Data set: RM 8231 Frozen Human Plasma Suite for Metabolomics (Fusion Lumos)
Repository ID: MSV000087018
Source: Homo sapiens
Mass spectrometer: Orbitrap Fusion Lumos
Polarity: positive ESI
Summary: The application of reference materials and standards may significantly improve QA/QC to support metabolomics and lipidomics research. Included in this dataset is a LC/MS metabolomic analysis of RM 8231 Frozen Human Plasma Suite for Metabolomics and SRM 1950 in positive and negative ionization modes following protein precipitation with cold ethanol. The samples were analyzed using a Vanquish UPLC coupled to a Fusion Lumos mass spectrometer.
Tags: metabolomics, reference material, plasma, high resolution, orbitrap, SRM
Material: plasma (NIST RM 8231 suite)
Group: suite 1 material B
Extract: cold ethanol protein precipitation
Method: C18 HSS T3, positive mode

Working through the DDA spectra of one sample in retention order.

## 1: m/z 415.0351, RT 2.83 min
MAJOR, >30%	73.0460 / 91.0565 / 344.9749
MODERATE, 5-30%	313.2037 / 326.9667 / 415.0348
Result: Unassigned.

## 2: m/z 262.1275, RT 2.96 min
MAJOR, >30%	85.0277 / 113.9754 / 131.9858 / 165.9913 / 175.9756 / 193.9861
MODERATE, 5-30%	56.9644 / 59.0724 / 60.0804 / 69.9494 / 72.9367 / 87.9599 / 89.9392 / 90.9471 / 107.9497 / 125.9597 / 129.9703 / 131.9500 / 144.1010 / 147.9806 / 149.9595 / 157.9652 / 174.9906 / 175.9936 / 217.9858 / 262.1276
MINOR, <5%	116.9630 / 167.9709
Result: acylcarnitine; CAR 4:1;O2; C11H19NO6; [M+H]+.

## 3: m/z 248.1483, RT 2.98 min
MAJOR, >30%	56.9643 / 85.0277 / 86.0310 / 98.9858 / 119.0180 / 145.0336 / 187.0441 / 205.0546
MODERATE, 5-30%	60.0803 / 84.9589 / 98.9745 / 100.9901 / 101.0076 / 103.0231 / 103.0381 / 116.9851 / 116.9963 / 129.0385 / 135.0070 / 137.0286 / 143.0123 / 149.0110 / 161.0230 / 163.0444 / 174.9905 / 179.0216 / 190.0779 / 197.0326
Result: Peaks explained: 103.0381 C4H7O3+, 85.0277 C4H5O2+, 60.0803 C3H10N+. acylcarnitine; CAR 4:0;O; C11H21NO5; [M+H]+.

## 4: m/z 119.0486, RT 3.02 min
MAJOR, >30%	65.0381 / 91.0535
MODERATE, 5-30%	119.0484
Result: The ion is C8H7O+. Estimated probability 1.00.
Possible structures (probability): Phenylacetic acid, O=C(O)Cc1ccccc1 as [M+H-H2O]+ 30%; Benzofuran, c1ccc2occc2c1 as [M+H]+ 9%; something else 61%

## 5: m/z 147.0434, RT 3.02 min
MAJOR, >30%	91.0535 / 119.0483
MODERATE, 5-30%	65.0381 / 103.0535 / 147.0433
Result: The ion is C9H7O2+. Possibly formed in the source. Estimated probability 1.00.

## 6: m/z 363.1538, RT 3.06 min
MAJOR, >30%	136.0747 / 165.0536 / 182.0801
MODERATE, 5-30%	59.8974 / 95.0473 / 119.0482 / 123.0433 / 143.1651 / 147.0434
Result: Fragments: 182.0801 C9H12NO3+, 165.0536 C9H9O3+, 136.0747 C8H10NO+. The ion is C18H23N2O6+. Class: Carboxylic acids and derivatives. Estimated probability 1.00.

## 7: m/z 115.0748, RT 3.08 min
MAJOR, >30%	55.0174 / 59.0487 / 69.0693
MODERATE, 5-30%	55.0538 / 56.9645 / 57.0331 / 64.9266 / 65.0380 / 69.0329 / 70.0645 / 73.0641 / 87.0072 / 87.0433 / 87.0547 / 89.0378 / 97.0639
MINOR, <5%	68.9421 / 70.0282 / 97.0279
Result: Fragment formulas: 69.0693 C5H9+, 59.0487 C3H7O+. Ion C6H11O2+; neutral C6H10O2, RDBE 2; structure open.

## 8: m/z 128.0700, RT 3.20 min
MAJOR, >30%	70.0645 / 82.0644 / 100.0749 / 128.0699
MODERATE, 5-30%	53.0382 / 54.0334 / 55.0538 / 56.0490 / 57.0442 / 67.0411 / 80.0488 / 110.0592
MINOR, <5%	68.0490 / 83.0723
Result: Main product ions: 100.0749 C5H10NO+, 70.0645 C4H8N+. Level 3: related to the [M+H]+ ion of 4-Hydroxy-2,5-Dimethylfuran-3(2h)-One, CC1=C(O)C(=O)C(C)O1, with +HN -O (-0.9840 Da). Ion C6H10NO2+, neutral C6H9NO2. The formula is firmer than the structure.

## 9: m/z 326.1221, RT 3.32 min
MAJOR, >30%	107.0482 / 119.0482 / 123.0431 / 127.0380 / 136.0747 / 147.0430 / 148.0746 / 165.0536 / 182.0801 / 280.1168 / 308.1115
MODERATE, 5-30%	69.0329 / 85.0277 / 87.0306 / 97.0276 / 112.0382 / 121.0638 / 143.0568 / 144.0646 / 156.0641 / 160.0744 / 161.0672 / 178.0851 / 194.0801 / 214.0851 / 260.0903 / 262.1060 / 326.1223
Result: Main product ions: 308.1115 C15H18NO6+, 280.1168 C14H18NO5+, 165.0536 C9H9O3+, 148.0746 C9H10NO+, 136.0747 C8H10NO+, 123.0431 C7H7O2+. The ion is C15H20NO7+. Class: Carboxylic acids and derivatives. Estimated probability 1.00.

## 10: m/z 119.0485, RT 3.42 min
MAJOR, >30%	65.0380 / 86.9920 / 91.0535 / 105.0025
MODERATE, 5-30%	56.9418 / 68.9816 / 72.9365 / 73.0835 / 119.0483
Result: The ion is C8H7O+. Possibly formed in the source. Estimated probability 0.97.

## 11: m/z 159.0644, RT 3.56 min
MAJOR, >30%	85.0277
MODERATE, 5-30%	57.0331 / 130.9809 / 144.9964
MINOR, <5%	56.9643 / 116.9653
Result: Assigned ions: 85.0277 C4H5O2+, 57.0331 C3H5O+. Ion C7H11O4+, likely [M+H]+ of C7H10O4; structure open. Estimated probability 0.91.

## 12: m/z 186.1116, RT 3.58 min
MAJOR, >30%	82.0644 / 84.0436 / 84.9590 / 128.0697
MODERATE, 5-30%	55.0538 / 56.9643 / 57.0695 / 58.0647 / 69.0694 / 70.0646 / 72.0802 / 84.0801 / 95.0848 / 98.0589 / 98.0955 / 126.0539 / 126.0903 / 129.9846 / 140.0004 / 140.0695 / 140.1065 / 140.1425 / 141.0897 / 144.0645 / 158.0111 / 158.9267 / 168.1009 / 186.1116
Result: Fragment formulas: 128.0697 C6H10NO2+, 84.0436 C4H6NO+, 82.0644 C5H8N+, 55.0538 C4H7+. The ion is C9H16NO3+. Estimated probability 1.00.
